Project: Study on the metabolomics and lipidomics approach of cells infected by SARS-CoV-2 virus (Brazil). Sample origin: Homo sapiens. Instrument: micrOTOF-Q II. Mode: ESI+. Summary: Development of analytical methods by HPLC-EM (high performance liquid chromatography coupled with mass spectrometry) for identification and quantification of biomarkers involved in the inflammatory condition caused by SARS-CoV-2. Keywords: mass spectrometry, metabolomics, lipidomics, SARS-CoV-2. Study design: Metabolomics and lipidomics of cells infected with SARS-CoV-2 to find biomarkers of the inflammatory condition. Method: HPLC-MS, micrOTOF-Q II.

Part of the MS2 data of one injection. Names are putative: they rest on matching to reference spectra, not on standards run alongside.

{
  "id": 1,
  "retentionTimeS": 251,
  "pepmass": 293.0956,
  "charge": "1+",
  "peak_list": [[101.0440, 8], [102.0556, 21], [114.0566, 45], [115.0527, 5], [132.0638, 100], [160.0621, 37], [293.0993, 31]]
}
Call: [M+H]+ of C10H16N2O8: EDTA, O=C(O)CN(CCN(CC(=O)O)CC(=O)O)CC(=O)O. Class: Carboxylic acids and derivatives. Estimated probability 0.94.
Fragment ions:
  102.0556: C4H8NO2+
  115.0527: C9H7+
  132.0638: C5H10NO3+
  160.0621: C9H8N2O+•
  293.0993: C10H17N2O8+ (precursor)
Ranked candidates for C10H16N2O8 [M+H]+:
  EDTA, O=C(O)CN(CCN(CC(=O)O)CC(=O)O)CC(=O)O, p=0.94
  other, p=0.06

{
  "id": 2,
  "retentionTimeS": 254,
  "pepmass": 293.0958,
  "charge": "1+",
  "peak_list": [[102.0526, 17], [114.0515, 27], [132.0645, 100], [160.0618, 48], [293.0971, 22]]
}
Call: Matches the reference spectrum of EDTA. Formula C10H16N2O8, ion [M+H]+, structure O=C(O)CN(CCN(CC(=O)O)CC(=O)O)CC(=O)O. Belongs to Organic acids and derivatives / Carboxylic acids and derivatives.
Fragment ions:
  132.0645: C5H10NO3+
  160.0618: C9H8N2O+•
  293.0971: C10H17N2O8+ (precursor)

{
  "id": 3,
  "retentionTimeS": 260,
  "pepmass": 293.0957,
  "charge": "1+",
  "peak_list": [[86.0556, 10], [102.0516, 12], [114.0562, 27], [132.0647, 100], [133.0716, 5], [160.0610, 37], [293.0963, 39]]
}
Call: Level 2: EDTA | C10H16N2O8 | [M+H]+ | O=C(O)CN(CCN(CC(=O)O)CC(=O)O)CC(=O)O. (Organic acids and derivatives > Carboxylic acids and derivatives).
Fragment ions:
  132.0647: C5H10NO3+
  293.0963: C10H17N2O8+ (precursor)

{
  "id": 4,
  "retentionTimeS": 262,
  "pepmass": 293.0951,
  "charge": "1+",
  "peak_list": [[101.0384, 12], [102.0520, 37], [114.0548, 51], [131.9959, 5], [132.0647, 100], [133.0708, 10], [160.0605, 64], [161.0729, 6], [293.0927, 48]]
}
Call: [M+H]+ of C10H16N2O8: EDTA, O=C(O)CN(CCN(CC(=O)O)CC(=O)O)CC(=O)O. Class: Carboxylic acids and derivatives. Estimated probability 0.93.
Fragment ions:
  101.0384: C8H5+
  114.0548: C5H8NO2+
  132.0647: C5H10NO3+
  160.0605: C6H10NO4+ (*CCN(CC(=O)O)CC(=O)O)
Ranked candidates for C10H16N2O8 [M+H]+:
  EDTA, O=C(O)CN(CCN(CC(=O)O)CC(=O)O)CC(=O)O, p=0.93
  other, p=0.07

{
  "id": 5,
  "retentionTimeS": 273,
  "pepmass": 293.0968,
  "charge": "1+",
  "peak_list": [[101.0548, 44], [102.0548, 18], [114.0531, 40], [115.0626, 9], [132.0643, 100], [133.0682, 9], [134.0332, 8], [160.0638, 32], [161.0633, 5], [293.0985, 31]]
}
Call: [M+H]+ of C10H16N2O8: EDTA, O=C(O)CN(CCN(CC(=O)O)CC(=O)O)CC(=O)O. Class: Carboxylic acids and derivatives. Estimated probability 0.91.
Fragment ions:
  102.0548: C4H8NO2+
  114.0531: C5H8NO2+
  132.0643: C5H10NO3+
  293.0985: C10H17N2O8+ (precursor)
Ranked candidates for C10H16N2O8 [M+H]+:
  EDTA, O=C(O)CN(CCN(CC(=O)O)CC(=O)O)CC(=O)O, p=0.91
  other, p=0.09

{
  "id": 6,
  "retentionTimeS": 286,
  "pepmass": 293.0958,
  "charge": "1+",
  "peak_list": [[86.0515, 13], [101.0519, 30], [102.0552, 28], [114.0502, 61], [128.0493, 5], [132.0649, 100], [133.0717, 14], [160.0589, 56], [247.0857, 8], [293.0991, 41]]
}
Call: [M+H]+ of C10H16N2O8: EDTA, O=C(O)CN(CCN(CC(=O)O)CC(=O)O)CC(=O)O. Class: Carboxylic acids and derivatives. Estimated probability 0.91.
Fragment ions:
  102.0552: C4H8NO2+
  128.0493: C9H6N+
  132.0649: C5H10NO3+
  160.0589: C6H10NO4+ (*CCN(CC(=O)O)CC(=O)O)
  293.0991: C10H17N2O8+ (precursor)
Ranked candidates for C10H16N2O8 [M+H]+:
  EDTA, O=C(O)CN(CCN(CC(=O)O)CC(=O)O)CC(=O)O, p=0.91
  other, p=0.09

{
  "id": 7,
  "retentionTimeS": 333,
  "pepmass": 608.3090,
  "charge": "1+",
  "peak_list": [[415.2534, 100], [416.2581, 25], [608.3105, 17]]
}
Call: Likely formula C24H46O16 ([M+NH4]+, ion C24H50NO16+). Estimated probability 0.95.
Fragment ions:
  415.2534: C18H39O10+
  608.3105: C24H50NO16+ (precursor)
Ranked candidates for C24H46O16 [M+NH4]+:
  O=C(O)C1OC(OCCOCCOCCOCCOCCOCCOCCOCCOCCO)C(O)C(O)C1O (in silico), p=0.19
  other, p=0.81

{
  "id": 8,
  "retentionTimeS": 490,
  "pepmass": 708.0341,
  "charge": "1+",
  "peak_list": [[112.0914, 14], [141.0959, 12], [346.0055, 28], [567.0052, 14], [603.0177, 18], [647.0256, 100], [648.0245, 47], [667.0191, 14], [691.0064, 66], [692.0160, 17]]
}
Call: C24H19N3NaO21+ fits the precursor and fragments; [M+Na]+ of C24H19N3O21. Structure not assigned.
Fragment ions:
  647.0256: C23H16N2NaO19+ loss of CH3NO2
  648.0245: C23H17N2NaO19+•
  667.0191: C23H18NNaO21+•
  691.0064: C24H16N2NaO21+ loss of NH3
  692.0160: C24H17N2NaO21+•

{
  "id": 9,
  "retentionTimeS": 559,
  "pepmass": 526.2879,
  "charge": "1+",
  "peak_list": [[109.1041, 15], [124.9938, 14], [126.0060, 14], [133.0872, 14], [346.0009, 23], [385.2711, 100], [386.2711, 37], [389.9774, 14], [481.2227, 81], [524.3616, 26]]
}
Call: Level 3: LPE 22:6 | C27H44NO7P | [M+H]+.
Fragment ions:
  385.2711: C25H37O3+

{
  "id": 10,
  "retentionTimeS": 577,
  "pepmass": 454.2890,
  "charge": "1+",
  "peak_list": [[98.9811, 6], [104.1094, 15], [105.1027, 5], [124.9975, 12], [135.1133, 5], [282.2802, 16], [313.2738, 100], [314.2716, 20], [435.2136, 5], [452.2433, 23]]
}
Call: Fragments are those of a lysophosphatidylethanolamine. Mass fits LPE 16:0, C21H44NO7P, as [M+H]+.
Fragment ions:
  313.2738: C19H37O3+

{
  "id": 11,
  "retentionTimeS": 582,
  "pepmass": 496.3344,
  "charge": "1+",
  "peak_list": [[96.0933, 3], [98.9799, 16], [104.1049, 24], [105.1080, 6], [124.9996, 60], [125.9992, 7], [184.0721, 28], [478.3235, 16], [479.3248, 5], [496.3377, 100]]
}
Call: Ion formula C24H51NO7P+; adduct and structure open. Class: Glycerophospholipids. Estimated probability 0.98.
Fragment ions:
  124.9996: C2H6O4P+
  184.0721: C5H15NO4P+
  478.3235: C24H49NO6P+ loss of H2O
  496.3377: C24H51NO7P+ (precursor)

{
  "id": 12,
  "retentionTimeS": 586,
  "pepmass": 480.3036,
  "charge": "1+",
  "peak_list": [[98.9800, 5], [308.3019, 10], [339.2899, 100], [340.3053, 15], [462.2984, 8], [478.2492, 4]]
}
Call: [M+H]+ of LPE 18:1, C23H46NO7P (rule-based lipid annotation).
Fragment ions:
  339.2899: C21H39O3+
  462.2984: C23H45NO6P+ loss of H2O

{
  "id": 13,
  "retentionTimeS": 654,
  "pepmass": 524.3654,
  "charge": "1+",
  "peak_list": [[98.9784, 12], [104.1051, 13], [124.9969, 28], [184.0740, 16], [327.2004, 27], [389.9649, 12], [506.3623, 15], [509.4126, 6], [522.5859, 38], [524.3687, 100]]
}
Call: Lipid: LPC 18:0 (C26H54NO7P, [M+H]+).
Fragment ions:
  184.0740: C12H10NO+
  524.3687: C26H55NO7P+ (precursor)
